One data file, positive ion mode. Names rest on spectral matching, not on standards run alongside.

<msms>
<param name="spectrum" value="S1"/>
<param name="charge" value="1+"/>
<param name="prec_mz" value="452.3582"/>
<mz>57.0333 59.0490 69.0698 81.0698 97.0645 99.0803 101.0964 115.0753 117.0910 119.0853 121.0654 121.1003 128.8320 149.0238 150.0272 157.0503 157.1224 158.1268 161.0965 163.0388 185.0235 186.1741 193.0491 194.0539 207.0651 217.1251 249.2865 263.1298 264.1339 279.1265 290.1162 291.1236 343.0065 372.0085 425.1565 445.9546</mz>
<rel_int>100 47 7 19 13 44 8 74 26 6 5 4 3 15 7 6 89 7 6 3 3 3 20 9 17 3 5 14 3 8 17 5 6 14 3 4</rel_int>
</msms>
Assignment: Ion C23H50NO7+, likely [M+NH4]+ of C23H46O7; structure open. Likely class: Organooxygen compounds. RT = 15.1 min.
Peak formulas, by exact mass: m/z 57.0333 C3H5O+; m/z 59.0490 C3H7O+; m/z 69.0698 C5H9+; m/z 81.0698 C6H9+; m/z 97.0645 C6H9O+; m/z 99.0803 C6H11O+; m/z 101.0964 C6H13O+; m/z 115.0753 C6H11O2+; m/z 117.0910 C6H13O2+; m/z 119.0853 C9H11+; m/z 121.0654 C8H9O+; m/z 157.0503 C7H9O4+; m/z 157.1224 C9H17O2+; m/z 161.0965 C11H13O+

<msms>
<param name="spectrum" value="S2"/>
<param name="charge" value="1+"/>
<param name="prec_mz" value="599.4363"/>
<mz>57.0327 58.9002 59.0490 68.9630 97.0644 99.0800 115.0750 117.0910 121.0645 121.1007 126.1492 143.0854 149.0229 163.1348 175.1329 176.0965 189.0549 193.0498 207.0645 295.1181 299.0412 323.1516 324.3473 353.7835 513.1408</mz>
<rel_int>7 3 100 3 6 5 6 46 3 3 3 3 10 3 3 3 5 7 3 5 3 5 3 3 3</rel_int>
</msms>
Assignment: C30H62O11, [M+H]+: PPG (10) or an isomer (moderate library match). CC(O)COC(C)COC(C)COC(C)COC(C)COC(C)COC(C)COC(C)COC(C)COC(C)CO. Class: Organic oxygen compounds > Organooxygen compounds. RT = 15.4 min.
Peak formulas, by exact mass: m/z 57.0327 C3H5O+; m/z 59.0490 C3H7O+; m/z 99.0800 C6H11O+; m/z 115.0750 C6H11O2+; m/z 117.0910 C6H13O2+; m/z 175.1329 C9H19O3+

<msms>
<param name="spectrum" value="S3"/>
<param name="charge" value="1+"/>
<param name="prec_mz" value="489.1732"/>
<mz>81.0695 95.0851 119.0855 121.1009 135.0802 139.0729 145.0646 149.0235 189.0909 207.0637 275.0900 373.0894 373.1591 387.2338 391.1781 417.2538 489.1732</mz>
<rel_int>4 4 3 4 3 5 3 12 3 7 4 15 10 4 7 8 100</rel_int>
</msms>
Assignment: Ion C23H30NaO10+, likely [M+Na]+ of C23H30O10; structure open. RT = 15.2 min.
Peak formulas, by exact mass: m/z 81.0695 C6H9+; m/z 95.0851 C7H11+; m/z 119.0855 C9H11+; m/z 121.1009 C9H13+; m/z 135.0802 C9H11O+; m/z 139.0729 C6H12NaO2+; m/z 145.0646 C10H9O+; m/z 149.0235 C8H5O3+; m/z 189.0909 C12H13O2+; m/z 373.0894 C17H18NaO8+ loss of C6H12O2; m/z 489.1732 precursor

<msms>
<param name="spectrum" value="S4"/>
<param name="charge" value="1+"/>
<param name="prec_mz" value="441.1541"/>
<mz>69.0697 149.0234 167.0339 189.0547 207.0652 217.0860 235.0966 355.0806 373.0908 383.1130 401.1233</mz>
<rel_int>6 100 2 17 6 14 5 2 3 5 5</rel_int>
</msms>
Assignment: Ion formula C24H25O8+; adduct and structure open. Likely class: Benzene and substituted derivatives. RT = 15.7 min.
Peak formulas, by exact mass: m/z 69.0697 C5H9+; m/z 149.0234 C8H5O3+; m/z 189.0547 C11H9O3+; m/z 207.0652 C11H11O4+; m/z 217.0860 C13H13O3+; m/z 235.0966 C13H15O4+; m/z 383.1130 C21H19O7+ loss of C3H6O; m/z 401.1233 C21H21O8+ loss of C3H4

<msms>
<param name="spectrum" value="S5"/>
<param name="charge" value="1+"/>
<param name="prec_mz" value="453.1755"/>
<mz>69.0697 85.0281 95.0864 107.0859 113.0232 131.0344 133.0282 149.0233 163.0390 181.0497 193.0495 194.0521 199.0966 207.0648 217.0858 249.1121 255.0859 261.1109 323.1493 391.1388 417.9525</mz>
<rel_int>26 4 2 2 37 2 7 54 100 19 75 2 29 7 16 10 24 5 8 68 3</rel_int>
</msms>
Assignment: Ion C22H29O10+, likely [M+H]+ of C22H28O10; structure open. RT = 15.5 min.
Peak formulas, by exact mass: m/z 69.0697 C5H9+; m/z 85.0281 C4H5O2+; m/z 113.0232 C5H5O3+; m/z 133.0282 C8H5O2+; m/z 149.0233 C8H5O3+; m/z 163.0390 C9H7O3+; m/z 181.0497 C9H9O4+; m/z 193.0495 C10H9O4+; m/z 199.0966 C10H15O4+; m/z 207.0648 C11H11O4+; m/z 217.0858 C13H13O3+; m/z 249.1121 C14H17O4+; m/z 255.0859 C12H15O6+ loss of C10H14O4; m/z 323.1493 C17H23O6+ loss of C5H6O4; m/z 391.1388 C20H23O8+ loss of C2H6O2

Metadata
Source given for the study: environmental samples
Mass spectrometer: Q Exactive
Preparation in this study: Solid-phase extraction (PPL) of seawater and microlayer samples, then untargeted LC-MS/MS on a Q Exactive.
Extract: solid-phase extraction (PPL)
Setting: seaspray mesocosm
Material: total organic matter
Dataset: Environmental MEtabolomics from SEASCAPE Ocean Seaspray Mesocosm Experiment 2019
Keywords: Environmental Metabolomics, Seaspray Aerosol, DOM, Dissolved Organic Matter, Exometabolome
MassIVE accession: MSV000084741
